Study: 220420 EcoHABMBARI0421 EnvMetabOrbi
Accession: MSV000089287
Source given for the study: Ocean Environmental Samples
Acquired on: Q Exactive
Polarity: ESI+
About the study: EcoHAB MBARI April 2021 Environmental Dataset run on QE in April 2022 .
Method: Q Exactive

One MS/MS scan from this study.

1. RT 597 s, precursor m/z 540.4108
81.0701,19 [C6H9+]
97.0648,10 [C6H9O+]
99.0805,32 [C6H11O+]
101.0961,10 [C6H13O+]
107.0857,9 [C8H11+]
115.0755,34 [C6H11O2+]
117.0909,15 [C6H13O2+]
133.1011,8 [C10H13+]
157.1225,100 [C9H17O2+]
175.1335,10 [C9H19O3+]
What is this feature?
Ion C27H58NO9+, likely [M+NH4]+ of C27H54O9; structure open. (p = 0.92).
Chance of each structure for C27H54O9 [M+NH4]+: C=CCOCC(C)OCC(C)OCC(C)OCC(C)OCC(C)OCC(C)OCC(C)OCC(C)O (in silico) 0.12; C=CCOC(C)COC(C)COC(C)COC(C)COC(C)COC(C)COC(C)COC(C)CO (in silico) 0.03; not listed 0.85
